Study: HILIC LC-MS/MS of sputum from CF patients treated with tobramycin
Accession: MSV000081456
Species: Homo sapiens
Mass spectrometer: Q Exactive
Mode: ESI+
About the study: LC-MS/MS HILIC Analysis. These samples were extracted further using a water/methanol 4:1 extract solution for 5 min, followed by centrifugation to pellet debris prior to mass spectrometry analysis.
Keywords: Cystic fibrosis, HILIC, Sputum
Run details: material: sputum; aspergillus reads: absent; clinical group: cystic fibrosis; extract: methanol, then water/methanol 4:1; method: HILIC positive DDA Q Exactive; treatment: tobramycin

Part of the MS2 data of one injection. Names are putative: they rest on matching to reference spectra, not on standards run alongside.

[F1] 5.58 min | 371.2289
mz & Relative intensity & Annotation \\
371.2293 & 999 & C17H31N4O5+ precursor \\
130.0860 & 557 & C6H12NO2+ \\
84.0810 & 400 & C5H10N+ \\
147.1132 & 333 & C6H15N2O2+ \\
129.1023 & 310 & C6H13N2O+ \\
197.1284 & 269 & C10H17N2O2+ loss of C7H14N2O3 \\
268.2635 & 147 &  \\
86.0964 & 113 & C5H12N+ \\
129.0662 & 80 & C5H9N2O2+ \\
133.0861 & 64 &  \\
84.0448 & 63 & C4H6NO+ \\
84.9961 & 57 &  \\
94.9927 & 55 &  \\
104.8694 & 53 &  \\
Which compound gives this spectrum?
Composition C17H31N4O5+; not identified further. (p = 1.00).
Possible structures (probability): Pyroglutamylisoleucyllysine, CCC(C)C(NC(=O)C1CCC(=O)N1)C(=O)NC(CCCCN)C(=O)O as [M+H]+: 0.22; PyroGlu-Leu-Lys, CC(C)CC(NC(=O)C1CCC(=O)N1)C(=O)NC(CCCCN)C(=O)O as [M+H]+: 0.07; glutamylisoleucyllysine, CCC(C)C(NC(=O)C(N)CCC(=O)O)C(=O)NC(CCCCN)C(=O)O as [M+H-H2O]+: 0.04; glutamylleucyllysine, CC(C)CC(NC(=O)C(N)CCC(=O)O)C(=O)NC(CCCCN)C(=O)O as [M+H-H2O]+: 0.04; not listed: 0.63

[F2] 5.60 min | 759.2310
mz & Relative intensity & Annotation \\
138.0550 & 999 & C7H8NO2+ \\
186.0762 & 403 & C8H12NO4+ \\
168.0658 & 372 & C8H10NO3+ \\
126.0550 & 352 & C6H8NO2+ \\
362.1084 & 287 & C14H20NO10+ \\
144.0656 & 217 & C6H10NO3+ \\
204.0864 & 190 & C8H14NO5+ \\
141.0181 & 183 & C6H5O4+ \\
139.0585 & 106 &  \\
214.0713 & 104 & C9H12NO5+ \\
84.0445 & 101 & C4H6NO+ \\
380.1180 & 32 &  \\
98.0602 & 32 &  \\
363.1098 & 30 &  \\
Identity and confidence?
Composition C28H43N2O22+; not identified further. Class: Organooxygen compounds. (p = 0.94).
Possible structures (probability): CC(=O)NC1C(O)OC(CO)C(O)C1OC1OC(C(=O)O)C(OC2OC(CO)C(O)C(OC3OC(C(=O)O)=CC(O)C3O)C2NC(C)=O)C(O)C1O as [M+H]+: 0.18; beta-GlcpA-(1->3)-GlcpNAc-(1->4)-GlcpA-(1->3)-GlcpNAc, CC(=O)NC1C(O)OC(CO)C(O)C1OC1OC(C(=O)O)C(OC2OC(CO)C(O)C(OC3OC(C(=O)O)C(O)C(O)C3O)C2NC(C)=O)C(O)C1O as [M+H-H2O]+: 0.06; CC(=O)NC1C(O)OC(CO)C(OC2OC(C(=O)O)C(OC3OC(CO)C(OC4OC(C(=O)O)=CC(O)C4O)C(O)C3NC(C)=O)C(O)C2O)C1O as [M+H]+: 0.05; not listed: 0.71

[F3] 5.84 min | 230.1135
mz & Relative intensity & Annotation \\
230.1137 & 999 & C9H16N3O4+ precursor \\
184.1078 & 150 & C8H14N3O2+ loss of CH2O2 \\
127.0865 & 117 & C6H11N2O+ loss of C3H5NO3 \\
115.0867 & 77 & C5H11N2O+ loss of C4H5NO3 \\
159.0769 & 40 & C6H11N2O3+ loss of C3H5NO \\
212.1035 & 36 & C9H14N3O3+ loss of H2O \\
171.0759 & 33 & C7H11N2O3+ loss of C2H5NO \\
173.0919 & 29 & C7H13N2O3+ loss of C2H3NO \\
116.0708 & 24 & C5H10NO2+ loss of C4H6N2O2 \\
196.0612 & 24 &  \\
133.1683 & 21 &  \\
90.0550 & 20 & C3H8NO2+ loss of C6H8N2O2 \\
Which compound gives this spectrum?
Composition C9H16N3O4+; not identified further. (p = 1.00)

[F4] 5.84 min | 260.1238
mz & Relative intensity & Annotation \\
189.0869 & 999 & C7H13N2O4+ loss of C3H5NO \\
86.0602 & 563 & C4H8NO+ loss of C6H10N2O4 \\
127.0866 & 414 & C6H11N2O+ loss of C4H7NO4 \\
132.0655 & 218 & C5H10NO3+ loss of C5H8N2O2 \\
155.0811 & 194 & C7H11N2O2+ loss of C3H7NO3 \\
116.0704 & 116 & C5H10NO2+ loss of C5H8N2O3 \\
260.1247 & 114 & C10H18N3O5+ precursor \\
157.0976 & 106 & C7H13N2O2+ loss of C3H5NO3 \\
185.0922 & 102 & C8H13N2O3+ loss of C2H5NO2 \\
190.0904 & 70 &  \\
243.0969 & 63 & C10H15N2O5+ loss of NH3 \\
129.1022 & 59 & C6H13N2O+ loss of C4H5NO4 \\
202.0439 & 58 &  \\
239.0645 & 53 &  \\
116.0347 & 49 & C4H6NO3+ loss of C6H12N2O2 \\
84.0810 & 47 & C5H10N+ loss of C5H8N2O5 \\
125.9037 & 45 &  \\
75.9894 & 41 &  \\
Annotation?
Ion C10H18N3O5+, likely [M+H]+ of C10H17N3O5; structure open. Class: Carboxylic acids and derivatives. (p = 0.97).
Possible structures for C10H17N3O5 [M+H]+ (probability): CC(N)C(=O)N1CC(O)CC1C(=O)NCC(=O)O: 0.27; not listed: 0.73

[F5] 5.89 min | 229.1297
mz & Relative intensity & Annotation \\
229.1305 & 999 & C9H17N4O3+ precursor \\
114.0663 & 722 & C4H8N3O+ loss of C5H9NO2 \\
116.0707 & 650 & C5H10NO2+ loss of C4H7N3O \\
166.0976 & 504 & C8H12N3O+ loss of CH5NO2 \\
127.0868 & 211 & C6H11N2O+ loss of C3H6N2O2 \\
184.1084 & 122 & C8H14N3O2+ loss of CH3NO \\
132.0651 & 96 & C5H10NO3+ loss of C4H7N3 \\
211.1181 & 64 & C9H15N4O2+ loss of H2O \\
212.1036 & 60 & C9H14N3O3+ loss of NH3 \\
105.0302 & 56 & C2H5N2O3+ loss of C7H12N2 \\
192.0754 & 53 &  \\
196.0626 & 51 &  \\
Identity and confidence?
Ion C9H17N4O3+, likely [M+H]+ of C9H16N4O3; structure open. Class: Carboxylic acids and derivatives. (p = 0.98).
Possible structures for C9H16N4O3 [M+H]+ (probability): CC1NC(=NCCCC(N)C(=O)O)N=C1O: 0.47; not listed: 0.53

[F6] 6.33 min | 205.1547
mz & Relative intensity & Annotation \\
118.0863 & 999 & C5H12NO2+ loss of C4H9NO \\
205.1549 & 736 & C9H21N2O3+ precursor \\
98.0966 & 481 & C6H12N+ loss of C3H9NO3 \\
89.1074 & 388 & C4H13N2+ loss of C5H8O3 \\
187.1442 & 369 & C9H19N2O2+ loss of H2O \\
188.1287 & 142 & C9H18NO3+ loss of NH3 \\
170.1177 & 123 & C9H16NO2+ loss of H2O + NH3 \\
157.1334 & 110 & C8H17N2O+ loss of CH4O2 \\
126.0914 & 90 & C7H12NO+ loss of C2H9NO2 \\
148.0430 & 86 &  \\
169.1330 & 72 & C9H17N2O+ loss of 2 H2O \\
144.1019 & 62 & C7H14NO2+ loss of C2H7NO \\
196.1695 & 58 &  \\
84.9926 & 56 & C3HO3+ loss of C6H20N2 \\
88.8798 & 55 &  \\
97.0778 & 54 &  \\
Which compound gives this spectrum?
Ion C9H21N2O3+, likely [M+H]+ of C9H20N2O3; structure open. (p = 0.77).
Possible structures for C9H20N2O3 [M+H]+ (probability): N-(3-aminopropyl)-2,4-dihydroxy-3,3-dimethylbutanamide, CC(C)(CO)C(O)C(=O)NCCCN: 0.10; NCCCCNC(=O)CC(O)CCO (in silico): 0.04; CC(CO)(CO)C(=O)NCCCCN (in silico): 0.03; not listed: 0.83

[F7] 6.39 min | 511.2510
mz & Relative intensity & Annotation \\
127.0864 & 999 & C6H11N2O+ \\
155.0814 & 586 & C7H11N2O2+ \\
511.2502 & 523 & C22H35N6O8+ precursor \\
169.0947 & 481 &  \\
187.1075 & 451 & C8H15N2O3+ \\
357.1793 & 140 &  \\
325.1500 & 130 & C14H21N4O5+ loss of C8H14N2O3 \\
244.1285 & 95 & C10H18N3O4+ \\
315.1873 & 95 & C10H27N4O7+ loss of C12H8N2O \\
130.0861 & 68 & C6H12NO2+ \\
322.8031 & 64 &  \\
86.0605 & 58 & C4H8NO+ \\
Annotation?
Ion C22H35N6O8+, likely [M+H]+ of C22H34N6O8; structure open. Class: Polypeptides. (p = 0.98).
Possible structures for C22H34N6O8 [M+H]+ (probability): CC(NC(=O)C1CCCN1C(=O)CNC(=O)C1CC(O)CN1C(=O)C1CCCN1C(=O)CN)C(=O)O: 0.44; not listed: 0.56

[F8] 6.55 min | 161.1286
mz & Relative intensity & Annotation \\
84.0809 & 999 & C5H10N+ loss of C2H7NO2 \\
130.0863 & 642 & C6H12NO2+ loss of CH5N \\
161.1284 & 149 & C7H17N2O2+ precursor \\
85.0843 & 81 &  \\
131.0896 & 71 &  \\
98.0967 & 66 & C6H12N+ loss of CH5NO2 \\
Which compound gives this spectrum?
[M+H]+ of N-Methyllysine (C7H16N2O2); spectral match. CNCCCCC(N)C(=O)O. Compound class: Organic acids and derivatives > Carboxylic acids and derivatives.

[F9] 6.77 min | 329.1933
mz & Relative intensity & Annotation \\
329.1935 & 999 & C13H25N6O4+ precursor \\
175.1195 & 486 & C6H15N4O2+ loss of C7H10N2O2 \\
127.0864 & 189 & C6H11N2O+ \\
116.0706 & 99 & C5H10NO2+ \\
158.0925 & 90 & C6H12N3O2+ loss of C7H13N3O2 \\
155.0817 & 61 & C7H11N2O2+ loss of C6H14N4O2 \\
172.0499 & 55 & C9H6N3O+ loss of C4H19N3O3 \\
76.0218 & 54 &  \\
114.1024 & 54 & C5H12N3+ \\
100.0503 & 50 & C3H6N3O+ \\
289.0239 & 48 &  \\
141.0254 & 47 &  \\
Identity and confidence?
Ion C13H25N6O4+, likely [M+H]+ of C13H24N6O4; structure open. (p = 0.92).
Possible structures for C13H24N6O4 [M+H]+ (probability): H-Gly-Pro-Arg-OH, NCC(=O)N1CCCC1C(=O)NC(CCCN=C(N)N)C(=O)O: 0.38; prolylglycylarginine, NC(N)=NCCCC(NC(=O)CNC(=O)C1CCCN1)C(=O)O: 0.06; not listed: 0.56
